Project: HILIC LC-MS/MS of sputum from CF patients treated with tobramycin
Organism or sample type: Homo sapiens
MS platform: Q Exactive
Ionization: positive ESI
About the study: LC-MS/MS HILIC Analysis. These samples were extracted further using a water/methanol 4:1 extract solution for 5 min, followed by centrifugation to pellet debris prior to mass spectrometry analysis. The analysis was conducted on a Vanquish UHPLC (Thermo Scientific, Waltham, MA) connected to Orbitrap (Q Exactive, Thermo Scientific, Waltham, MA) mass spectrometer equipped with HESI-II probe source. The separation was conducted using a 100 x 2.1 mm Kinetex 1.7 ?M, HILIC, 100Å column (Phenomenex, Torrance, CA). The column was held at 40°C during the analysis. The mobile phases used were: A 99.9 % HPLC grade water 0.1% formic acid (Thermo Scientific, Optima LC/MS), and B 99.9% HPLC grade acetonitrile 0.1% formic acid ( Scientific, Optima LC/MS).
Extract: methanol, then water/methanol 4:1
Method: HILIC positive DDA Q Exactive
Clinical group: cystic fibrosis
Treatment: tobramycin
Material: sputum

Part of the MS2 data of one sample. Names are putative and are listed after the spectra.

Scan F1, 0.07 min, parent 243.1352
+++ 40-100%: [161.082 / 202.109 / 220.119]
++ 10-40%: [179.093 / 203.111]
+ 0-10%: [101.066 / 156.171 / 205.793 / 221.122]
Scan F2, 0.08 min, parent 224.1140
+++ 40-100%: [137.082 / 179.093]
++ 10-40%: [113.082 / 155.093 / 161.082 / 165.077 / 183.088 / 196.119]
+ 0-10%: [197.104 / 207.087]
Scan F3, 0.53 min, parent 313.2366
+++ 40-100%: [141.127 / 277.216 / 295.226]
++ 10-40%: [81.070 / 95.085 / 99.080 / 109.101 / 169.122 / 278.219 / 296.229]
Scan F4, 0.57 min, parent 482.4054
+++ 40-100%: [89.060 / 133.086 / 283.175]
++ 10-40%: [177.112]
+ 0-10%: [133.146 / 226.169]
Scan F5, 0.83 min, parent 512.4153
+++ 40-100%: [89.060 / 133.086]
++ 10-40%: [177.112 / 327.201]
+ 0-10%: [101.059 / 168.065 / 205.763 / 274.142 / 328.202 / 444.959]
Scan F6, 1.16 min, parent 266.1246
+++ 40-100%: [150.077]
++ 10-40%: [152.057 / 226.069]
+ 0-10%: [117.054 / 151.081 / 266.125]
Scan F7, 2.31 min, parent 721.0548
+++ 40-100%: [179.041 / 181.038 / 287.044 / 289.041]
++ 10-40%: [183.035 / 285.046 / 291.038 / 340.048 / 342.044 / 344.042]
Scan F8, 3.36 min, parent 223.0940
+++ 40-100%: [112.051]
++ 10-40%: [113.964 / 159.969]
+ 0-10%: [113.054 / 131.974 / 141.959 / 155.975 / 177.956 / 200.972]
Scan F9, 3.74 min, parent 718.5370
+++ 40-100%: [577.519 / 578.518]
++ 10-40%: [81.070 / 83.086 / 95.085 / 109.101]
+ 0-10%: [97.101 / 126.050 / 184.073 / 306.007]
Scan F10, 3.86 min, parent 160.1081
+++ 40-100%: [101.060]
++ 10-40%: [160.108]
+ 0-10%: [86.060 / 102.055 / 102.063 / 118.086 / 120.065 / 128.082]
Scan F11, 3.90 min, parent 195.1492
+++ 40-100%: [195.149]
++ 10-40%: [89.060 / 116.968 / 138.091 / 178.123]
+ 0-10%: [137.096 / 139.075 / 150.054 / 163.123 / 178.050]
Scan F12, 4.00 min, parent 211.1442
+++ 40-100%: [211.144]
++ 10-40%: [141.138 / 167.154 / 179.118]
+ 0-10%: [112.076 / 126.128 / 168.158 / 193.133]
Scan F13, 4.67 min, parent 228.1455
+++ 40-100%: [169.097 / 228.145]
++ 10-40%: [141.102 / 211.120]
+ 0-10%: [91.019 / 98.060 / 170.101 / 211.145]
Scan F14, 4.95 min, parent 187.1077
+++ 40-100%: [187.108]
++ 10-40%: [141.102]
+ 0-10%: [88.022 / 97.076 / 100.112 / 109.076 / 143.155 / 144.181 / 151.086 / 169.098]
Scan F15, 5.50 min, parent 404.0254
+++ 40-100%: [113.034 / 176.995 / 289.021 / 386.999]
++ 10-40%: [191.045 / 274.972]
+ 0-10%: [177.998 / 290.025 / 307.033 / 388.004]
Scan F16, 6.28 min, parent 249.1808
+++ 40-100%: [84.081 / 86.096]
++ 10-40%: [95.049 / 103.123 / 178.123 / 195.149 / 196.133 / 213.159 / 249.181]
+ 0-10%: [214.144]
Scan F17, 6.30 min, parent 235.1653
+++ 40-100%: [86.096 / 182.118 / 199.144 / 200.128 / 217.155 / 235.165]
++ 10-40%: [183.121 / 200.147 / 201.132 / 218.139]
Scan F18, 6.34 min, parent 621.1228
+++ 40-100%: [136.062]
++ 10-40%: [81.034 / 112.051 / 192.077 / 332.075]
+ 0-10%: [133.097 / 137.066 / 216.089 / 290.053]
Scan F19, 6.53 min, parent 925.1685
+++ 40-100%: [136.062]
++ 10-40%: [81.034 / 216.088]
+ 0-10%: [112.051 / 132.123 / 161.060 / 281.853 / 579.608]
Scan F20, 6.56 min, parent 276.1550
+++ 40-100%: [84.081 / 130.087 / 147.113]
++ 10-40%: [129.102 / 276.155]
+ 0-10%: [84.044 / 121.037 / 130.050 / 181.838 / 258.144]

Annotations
F1 (243.1352): Composition C12H15N6+; not identified further. Another ion of the same compound would help confirm this.
F2 (224.1140): Composition C9H14N5O2+; not identified further. Estimated probability 0.99.
F3 (313.2366): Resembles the [M+H-H2O]+ spectrum of FA 18:2;O3 (m/z 311.2217); the precursor differs by +H2. That gives C18H33O4+. The formula is firmer than the structure.
F4 (482.4054): Ion C25H56NO7+, likely [M+NH4]+ of C25H52O7; structure open. Class: Organooxygen compounds. Estimated probability 0.93.
Possible structures for C25H52O7 [M+NH4]+ (probability): CCCCCCCCCCCCCOCCOCCOCCOCCOCCOCCO 28%; CCCCCCCCCCCC(C)OCCOCCOCCOCCOCCOCCO (in silico) 6%; other 66%
F5 (512.4153): Ion C26H58NO8+, likely [M+NH4]+ of C26H54O8; structure open. Class: Organooxygen compounds. Estimated probability 0.94.
Possible structures for C26H54O8 [M+NH4]+ (probability): Dodecylheptaglycol, CCCCCCCCCCCCOCCOCCOCCOCCOCCOCCOCCO 30%; CCCCCCCCCCC(C)OCCOCCOCCOCCOCCOCCOCCO (in silico) 5%; other 65%
F6 (266.1246): Ion C11H16N5O3+, likely [M+H]+ of C11H15N5O3; structure open. Class: Purine nucleosides. Estimated probability 0.98.
F7 (721.0548): No annotation.
F8 (223.0940): Composition C8H11N6O2+; not identified further. Class: Diazines.
F9 (718.5370): Composition C39H77NO8P+; not identified further. Class: Glycerophospholipids. Estimated probability 1.00.
F10 (160.1081): Ion C6H14N3O2+, likely [M+H]+ of C6H13N3O2; structure open. Class: Carboxylic acids and derivatives. Estimated probability 0.96.
Possible structures for C6H13N3O2 [M+H]+ (probability): Guanidinobutyric acid methyl ester, COC(=O)CCCNC(=N)N 36%; delta-guanidinovaleric acid, N=C(N)NCCCCC(=O)O 7%; other 57%
F11 (195.1492): Composition C11H19N2O+; not identified further.
F12 (211.1442): Composition C11H19N2O2+; not identified further.
F13 (228.1455): Ion C9H18N5O2+, likely [M+H]+ of C9H17N5O2; structure open. Class: Carboxylic acids and derivatives. Estimated probability 0.96.
Possible structures for C9H17N5O2 [M+H]+ (probability): CC1NC(=O)C(CCCNC(=N)N)NC1=O (in silico) 15%; other 85%
F14 (187.1077): Composition C8H15N2O3+; not identified further. Estimated probability 0.98.
F15 (404.0254): Ion C9H16N3O11P2+, likely [M+NH4]+ of C9H12N2O11P2; structure open.
Possible structures for C9H12N2O11P2 [M+NH4]+ (probability): O=c1ccn(C2OC(COP(=O)(O)O)C3OP(=O)(O)OC32)c(=O)[nH]1 33%; O=c1ccn(C2OC(COP(=O)(O)OP(=O)(O)O)=CC2O)c(=O)[nH]1 6%; other 61%
F16 (249.1808): Composition C11H25N2O4+; not identified further. Estimated probability 0.98.
F17 (235.1653): Ion C10H23N2O4+, likely [M+H]+ of C10H22N2O4; structure open.
F18 (621.1228): Composition C19H27N8O12P2+; not identified further. Class: Pyrimidine nucleotides. Estimated probability 0.98.
F19 (925.1685): Ion C29H40N10O19P3+, likely [M+H]+ of C29H39N10O19P3; structure open. Class: Pyrimidine nucleotides.
Possible structures for C29H39N10O19P3 [M+H]+ (probability): Cc1cn(C2CC(OP(=O)(O)OCC3OC(n4ccc(N)nc4=O)CC3OP(=O)(O)OCC3OC(n4cnc5c(N)ncnc54)CC3O)C(COP(=O)(O)O)O2)c(=O)[nH]c1=O 19%; Cc1cn(C2CC(OP(=O)(O)OCC3OC(n4cnc5c(N)ncnc54)CC3O)C(COP(=O)(O)OC3CC(n4ccc(N)nc4=O)OC3COP(=O)(O)O)O2)c(=O)[nH]c1=O 8%; Cc1cn(C2CC(O)C(COP(=O)(O)OC3CC(n4cnc5c(N)ncnc54)OC3COP(=O)(O)OC3CC(n4ccc(N)nc4=O)OC3COP(=O)(O)O)O2)c(=O)[nH]c1=O 7%; Cc1cn(C2CC(OP(=O)(O)OCC3OC(n4cnc5c(N)ncnc54)CC3OP(=O)(O)OCC3OC(n4ccc(N)nc4=O)CC3O)C(COP(=O)(O)O)O2)c(=O)[nH]c1=O (in silico) 4%; other 62%
F20 (276.1550): [M+H]+ of C11H21N3O5; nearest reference NC(CCCCNC(=O)CCC(N)C(=O)O)C(=O)O, or a close isomer. Belongs to Carboxylic acids and derivatives.
